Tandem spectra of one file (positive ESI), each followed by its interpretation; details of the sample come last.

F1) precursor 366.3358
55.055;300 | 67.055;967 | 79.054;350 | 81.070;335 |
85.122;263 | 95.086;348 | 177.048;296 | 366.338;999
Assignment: Ion formula C23H44NO2+; adduct and structure open. Estimated probability 0.99. It comes off at 29.9 min. Collision energy 53.
Peak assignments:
- 366.338 C23H44NO2+ precursor
- 95.086 C7H11+
- 81.070 C6H9+
- 79.054 C6H7+
- 67.055 C5H7+
- 55.055 C4H7+

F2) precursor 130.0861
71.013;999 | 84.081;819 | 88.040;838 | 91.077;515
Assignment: Ion formula C6H12NO2+; adduct and structure open. Class: Carboxylic acids and derivatives. Estimated probability 0.99. It comes off at 30.1 min. Collision energy 53.
Peak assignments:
- 88.040 C3H6NO2+ (C3H6 lost)
- 84.081 C5H10N+ (CH2O2 lost)
- 71.013 C3H3O2+ (C3H9N lost)

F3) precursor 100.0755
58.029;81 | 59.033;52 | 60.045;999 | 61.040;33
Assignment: Ion formula C5H10NO+; adduct and structure open. Estimated probability 1.00. It comes off at 29.2 min. Collision energy 53.
Peak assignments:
- 60.045 C2H6NO+ (C3H4 lost)
- 58.029 C2H4NO+ (C3H6 lost)

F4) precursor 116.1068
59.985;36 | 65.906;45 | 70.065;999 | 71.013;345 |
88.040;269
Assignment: Ion formula C6H14NO+; adduct and structure open. Estimated probability 1.00. It comes off at 30.1 min. Collision energy 53.
Peak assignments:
- 70.065 C4H8N+ (C2H6O lost)

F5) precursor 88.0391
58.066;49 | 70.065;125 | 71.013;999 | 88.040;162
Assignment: Ion formula C3H6NO2+; adduct and structure open. Estimated probability 1.00. It comes off at 30.3 min. Collision energy 53.
Peak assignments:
- 88.040 C3H6NO2+ precursor
- 71.013 C3H3O2+ (NH3 lost)

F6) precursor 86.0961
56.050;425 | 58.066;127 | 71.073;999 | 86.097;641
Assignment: Ion formula C5H12N+; adduct and structure open. Class: Organonitrogen compounds. Estimated probability 1.00. It comes off at 29.4 min. Collision energy 53.
Peak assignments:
- 86.097 C5H12N+ precursor
- 58.066 C3H8N+ (C2H4 lost)
- 56.050 C3H6N+ (C2H6 lost)

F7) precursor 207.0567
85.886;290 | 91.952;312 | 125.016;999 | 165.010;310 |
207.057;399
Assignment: Ion formula C12H12ClO+; adduct and structure open. Another ion of the same compound would help confirm this. Estimated probability 0.96. It comes off at 29.9 min. Collision energy 53.
Peak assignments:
- 207.057 C12H12ClO+ precursor
- 165.010 C9H6ClO+ (C3H6 lost)
- 125.016 C7H6Cl+ (C5H6O lost)

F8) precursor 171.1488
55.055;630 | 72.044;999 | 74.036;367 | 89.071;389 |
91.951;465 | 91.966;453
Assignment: C9H19N2O+; most likely C9H18N2O as [M+H]+. No structure assigned. Estimated probability 0.93. It comes off at 30.2 min. Collision energy 53.
Possible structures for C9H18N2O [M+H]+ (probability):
- 3-Cyclohexyl-1,1-dimethylurea, CN(C)C(=O)NC1CCCCC1 0.31
- N,N,4,4,6-pentamethyl-5,6-dihydro-1,3-oxazin-2-amine, CC1CC(C)(C)N=C(N(C)C)O1 0.05
- not listed 0.64
Peak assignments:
- 89.071 C3H9N2O+ (C6H10 lost)
- 72.044 C3H6NO+ (C6H13N lost)
- 55.055 C4H7+ (C5H12N2O lost)

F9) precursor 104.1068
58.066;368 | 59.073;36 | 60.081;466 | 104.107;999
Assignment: Best structure, with high confidence: Choline, C[N+](C)(C)CCO (C5H14NO, [M]+). Class: Organonitrogen compounds. Estimated probability 0.92. It comes off at 30.0 min. Collision energy 53.
Possible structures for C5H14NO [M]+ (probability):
- Choline, C[N+](C)(C)CCO 0.92
- not listed 0.08
Peak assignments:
- 104.107 C5H14NO+ precursor
- 60.081 C3H10N+ protonated trimethylamine
- 58.066 C3H8N+ dimethyliminium

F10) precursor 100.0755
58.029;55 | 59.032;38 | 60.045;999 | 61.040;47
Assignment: Ion formula C5H10NO+; adduct and structure open. Estimated probability 1.00. It comes off at 29.3 min. Collision energy 53.
Peak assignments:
- 60.045 C2H6NO+ (C3H4 lost)
- 58.029 C2H4NO+ (C3H6 lost)

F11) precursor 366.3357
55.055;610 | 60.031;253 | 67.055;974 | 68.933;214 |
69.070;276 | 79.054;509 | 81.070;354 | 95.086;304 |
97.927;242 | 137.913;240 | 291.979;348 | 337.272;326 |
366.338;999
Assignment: Ion formula C23H44NO2+; adduct and structure open. Estimated probability 0.99. It comes off at 30.3 min. Collision energy 53.
Peak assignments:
- 366.338 C23H44NO2+ precursor
- 95.086 C7H11+
- 81.070 C6H9+
- 79.054 C6H7+
- 69.070 C5H9+
- 67.055 C5H7+
- 55.055 C4H7+

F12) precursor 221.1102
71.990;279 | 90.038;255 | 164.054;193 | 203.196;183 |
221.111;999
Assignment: Best structure, with high confidence: Xylazine, Cc1cccc(C)c1NC1=NCCCS1 (C12H16N2S, [M+H]+). Class: Benzene and substituted derivatives. Estimated probability 0.93. It comes off at 29.8 min. Collision energy 53.
Possible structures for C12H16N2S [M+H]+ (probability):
- Xylazine, Cc1cccc(C)c1NC1=NCCCS1 0.93
- not listed 0.07
Peak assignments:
- 221.111 C12H17N2S+ precursor
- 90.038 C3H8NS+ (C9H9N lost)
- 71.990 C2H2NS+ (C10H15N lost)

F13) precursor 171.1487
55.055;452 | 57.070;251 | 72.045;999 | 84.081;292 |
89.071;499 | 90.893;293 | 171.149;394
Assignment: C9H19N2O+; most likely C9H18N2O as [M+H]+. No structure assigned. Estimated probability 0.97. It comes off at 29.4 min. Collision energy 53.
Peak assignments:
- 171.149 C9H19N2O+ precursor
- 89.071 C3H9N2O+ (C6H10 lost)
- 84.081 C5H10N+ (C4H9NO lost)
- 72.045 C3H6NO+ (C6H13N lost)
- 57.070 C4H9+ (C5H10N2O lost)
- 55.055 C4H7+ (C5H12N2O lost)

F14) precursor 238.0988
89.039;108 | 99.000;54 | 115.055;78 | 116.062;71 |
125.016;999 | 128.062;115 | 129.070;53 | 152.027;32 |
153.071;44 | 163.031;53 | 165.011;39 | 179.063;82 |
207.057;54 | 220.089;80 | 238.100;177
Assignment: Level 2: Ketamine | C13H16ClNO | [M+H]+ | CNC1(c2ccccc2Cl)CCCCC1=O Isomers are not excluded. Belongs to Benzene and substituted derivatives. It comes off at 29.1 min. Collision energy 53.
Peak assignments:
- 238.100 C13H17ClNO+ precursor
- 165.011 C9H6ClO+ (C4H11N lost)
- 163.031 C10H8Cl+ (C3H9NO lost)
- 152.027 C8H7ClN+ (C5H10O lost)
- 129.070 C10H9+ (C3H8ClNO lost)
- 128.062 C10H8+•
- 125.016 C7H6Cl+ chlorobenzyl
- 115.055 C9H7+ (C4H10ClNO lost)
- 99.000 C5H4Cl+ (C8H13NO lost)
- 89.039 C7H5+ (C6H12ClNO lost)

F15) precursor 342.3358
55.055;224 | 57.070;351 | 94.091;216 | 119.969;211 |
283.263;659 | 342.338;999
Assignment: Ion formula C21H44NO2+; adduct and structure open. Estimated probability 0.98. It comes off at 29.9 min. Collision energy 53.
Possible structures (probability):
- hexadecanoylcholine, CCCCCCCCCCCCCCCC(=O)OCC[N+](C)(C)C as [M]+ 0.24
- cyclobutyl heptadecanoate, CCCCCCCCCCCCCCCCC(=O)OC1CCC1 as [M+NH4]+ 0.06
- not listed 0.70
Peak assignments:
- 342.338 C21H44NO2+ precursor
- 283.263 C18H35O2+ (C3H9N lost)
- 57.070 C4H9+
- 55.055 C4H7+

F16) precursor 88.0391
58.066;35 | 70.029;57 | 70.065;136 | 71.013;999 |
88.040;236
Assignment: Ion formula C3H6NO2+; adduct and structure open. Estimated probability 1.00. It comes off at 29.1 min. Collision energy 53.
Peak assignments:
- 88.040 C3H6NO2+ precursor
- 71.013 C3H3O2+ (NH3 lost)
- 70.029 C3H4NO+ (H2O lost)

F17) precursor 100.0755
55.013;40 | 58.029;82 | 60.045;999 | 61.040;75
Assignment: Ion formula C5H10NO+; adduct and structure open. Estimated probability 1.00. It comes off at 29.6 min. Collision energy 53.
Peak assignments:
- 60.045 C2H6NO+ (C3H4 lost)
- 58.029 C2H4NO+ (C3H6 lost)

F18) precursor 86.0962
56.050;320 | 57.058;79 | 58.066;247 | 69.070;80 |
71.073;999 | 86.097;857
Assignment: Ion formula C5H12N+; adduct and structure open. Class: Organonitrogen compounds. Estimated probability 1.00. It comes off at 30.2 min. Collision energy 53.
Peak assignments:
- 86.097 C5H12N+ precursor
- 69.070 C5H9+ (NH3 lost)
- 58.066 C3H8N+ (C2H4 lost)
- 56.050 C3H6N+ (C2H6 lost)

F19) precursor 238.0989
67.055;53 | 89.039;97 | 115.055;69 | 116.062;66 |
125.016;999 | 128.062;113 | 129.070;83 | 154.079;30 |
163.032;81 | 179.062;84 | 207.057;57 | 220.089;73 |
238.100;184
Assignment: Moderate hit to Ketamine, CNC1(c2ccccc2Cl)CCCCC1=O; C13H16ClNO as [M+H]+. The formula is firmer than the structure. (Benzene and substituted derivatives). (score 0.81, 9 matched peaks). It comes off at 30.2 min. Collision energy 53.
Peak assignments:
- 238.100 C13H17ClNO+ precursor
- 163.032 C10H8Cl+ (C3H9NO lost)
- 129.070 C10H9+ (C3H8ClNO lost)
- 128.062 C10H8+•
- 125.016 C7H6Cl+ (C6H11NO lost)
- 115.055 C9H7+ (C4H10ClNO lost)
- 89.039 C7H5+ (C6H12ClNO lost)
- 67.055 C5H7+ (C8H10ClNO lost)

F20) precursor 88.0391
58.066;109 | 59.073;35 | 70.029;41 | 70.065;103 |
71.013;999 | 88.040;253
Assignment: Ion formula C3H6NO2+; adduct and structure open. Estimated probability 1.00. It comes off at 29.5 min. Collision energy 53.
Peak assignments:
- 88.040 C3H6NO2+ precursor
- 71.013 C3H3O2+ (NH3 lost)
- 70.029 C3H4NO+ (H2O lost)

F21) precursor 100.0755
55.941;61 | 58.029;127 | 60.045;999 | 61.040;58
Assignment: Ion formula C5H10NO+; adduct and structure open. Estimated probability 1.00. It comes off at 30.0 min. Collision energy 53.
Peak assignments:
- 60.045 C2H6NO+ (C3H4 lost)
- 58.029 C2H4NO+ (C3H6 lost)

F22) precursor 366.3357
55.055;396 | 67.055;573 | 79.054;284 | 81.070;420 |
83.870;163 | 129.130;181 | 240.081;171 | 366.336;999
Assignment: Ion formula C23H44NO2+; adduct and structure open. Estimated probability 0.99. It comes off at 29.5 min. Collision energy 53.
Peak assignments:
- 366.336 C23H44NO2+ precursor
- 81.070 C6H9+
- 79.054 C6H7+
- 67.055 C5H7+
- 55.055 C4H7+

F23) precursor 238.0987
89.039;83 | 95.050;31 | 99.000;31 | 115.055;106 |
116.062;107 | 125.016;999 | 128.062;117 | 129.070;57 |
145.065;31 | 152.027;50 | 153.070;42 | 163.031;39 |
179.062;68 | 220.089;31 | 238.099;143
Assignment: Neutral formula C13H16ClNO ([M+H]+); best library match Ketamine, SMILES c1ccc(C2(NC)CCCCC2=O)c(Cl)c1. Belongs to Benzenoids > Benzene and substituted derivatives. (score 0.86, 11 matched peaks). It comes off at 29.9 min. Collision energy 53.
Peak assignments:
- 238.099 C13H17ClNO+ precursor
- 163.031 C10H8Cl+ (C3H9NO lost)
- 152.027 C8H7ClN+ (C5H10O lost)
- 129.070 C10H9+ (C3H8ClNO lost)
- 128.062 C10H8+•
- 125.016 C7H6Cl+ chlorobenzyl
- 116.062 C9H8+•
- 115.055 C9H7+ (C4H10ClNO lost)
- 99.000 C5H4Cl+ (C8H13NO lost)
- 89.039 C7H5+ (C6H12ClNO lost)

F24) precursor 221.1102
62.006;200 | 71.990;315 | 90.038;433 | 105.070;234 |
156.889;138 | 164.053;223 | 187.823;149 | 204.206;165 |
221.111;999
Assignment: [M+H]+ of C12H16N2S: Xylazine, Cc1cccc(C)c1NC1=NCCCS1, or an isomer much like it. Class: Benzene and substituted derivatives. Estimated probability 0.92. It comes off at 30.2 min. Collision energy 53.
Possible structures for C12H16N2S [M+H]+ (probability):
- Xylazine, Cc1cccc(C)c1NC1=NCCCS1 0.47
- not listed 0.53
Peak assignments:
- 221.111 C12H17N2S+ precursor
- 164.053 C9H10NS+ (C3H7N lost)
- 105.070 C8H9+ (C4H8N2S lost)
- 90.038 C3H8NS+ (C9H9N lost)
- 71.990 C2H2NS+ (C10H15N lost)
- 62.006 CH4NS+ (C11H13N lost)

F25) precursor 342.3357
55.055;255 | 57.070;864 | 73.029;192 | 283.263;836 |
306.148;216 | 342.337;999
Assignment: Ion formula C21H44NO2+; adduct and structure open. Estimated probability 0.98. It comes off at 29.1 min. Collision energy 53.
Possible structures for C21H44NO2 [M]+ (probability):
- hexadecanoylcholine, CCCCCCCCCCCCCCCC(=O)OCC[N+](C)(C)C 0.24
- not listed 0.76
Peak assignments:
- 342.337 C21H44NO2+ precursor
- 283.263 C18H35O2+ (C3H9N lost)
- 73.029 C3H5O2+
- 57.070 C4H9+
- 55.055 C4H7+

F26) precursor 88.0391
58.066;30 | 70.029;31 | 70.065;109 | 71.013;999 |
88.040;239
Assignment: Ion formula C3H6NO2+; adduct and structure open. Estimated probability 1.00. It comes off at 29.9 min. Collision energy 53.
Peak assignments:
- 88.040 C3H6NO2+ precursor
- 71.013 C3H3O2+ (NH3 lost)

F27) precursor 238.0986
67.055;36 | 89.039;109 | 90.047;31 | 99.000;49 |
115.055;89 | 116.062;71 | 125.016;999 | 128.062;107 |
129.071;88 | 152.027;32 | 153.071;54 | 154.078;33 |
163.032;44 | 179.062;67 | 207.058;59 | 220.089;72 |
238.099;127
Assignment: Ketamine, C13H16ClNO, [M+H]+, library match (level 2). SMILES CNC1(c2ccccc2Cl)CCCCC1=O Regioisomers cannot be ruled out by MS2. Compound class: Benzenoids / Benzene and substituted derivatives. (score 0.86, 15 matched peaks). It comes off at 29.5 min. Collision energy 53.
Peak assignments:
- 238.099 C13H17ClNO+ precursor
- 163.032 C10H8Cl+ (C3H9NO lost)
- 152.027 C8H7ClN+ (C5H10O lost)
- 129.071 C10H9+ (C3H8ClNO lost)
- 128.062 C10H8+•
- 125.016 C7H6Cl+ chlorobenzyl
- 115.055 C9H7+ (C4H10ClNO lost)
- 99.000 C5H4Cl+ (C8H13NO lost)
- 89.039 C7H5+ (C6H12ClNO lost)
- 67.055 C5H7+ (C8H10ClNO lost)

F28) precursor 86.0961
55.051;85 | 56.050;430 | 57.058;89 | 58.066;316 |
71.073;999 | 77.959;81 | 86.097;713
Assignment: Ion formula C5H12N+; adduct and structure open. Class: Organonitrogen compounds. Estimated probability 1.00. It comes off at 29.8 min. Collision energy 53.
Peak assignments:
- 86.097 C5H12N+ precursor
- 58.066 C3H8N+ (C2H4 lost)
- 56.050 C3H6N+ (C2H6 lost)

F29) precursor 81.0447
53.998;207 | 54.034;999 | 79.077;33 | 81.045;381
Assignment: C4H5N2+; most likely C4H4N2 as [M+H]+. No structure assigned. Estimated probability 0.95. It comes off at 30.4 min. Collision energy 53.
Possible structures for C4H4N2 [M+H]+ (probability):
- Pyrimidine, c1cncnc1 0.30
- Pyrazine, c1cnccn1 0.23
- Pyridazine, c1ccnnc1 0.08
- not listed 0.39
Peak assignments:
- 81.045 C4H5N2+ precursor
- 54.034 C3H4N+ (HCN lost)

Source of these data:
Species: Rattus norvegicus
Mass spectrometer: Thermo Q Exactive Orbitrap
Preparation in this study: Serum (100 µL) extracted with cold methanol/acetone/acetonitrile (1:1:1), dried, reconstituted in methanol/acetonitrile; ZIC-HILIC LC-HRMS on Q Exactive Orbitrap, data-dependent MS2, Compound Discoverer.
Health: control (group housed)
Treatment: vehicle (saline)
Time: 3 weeks treatment
Material: serum
This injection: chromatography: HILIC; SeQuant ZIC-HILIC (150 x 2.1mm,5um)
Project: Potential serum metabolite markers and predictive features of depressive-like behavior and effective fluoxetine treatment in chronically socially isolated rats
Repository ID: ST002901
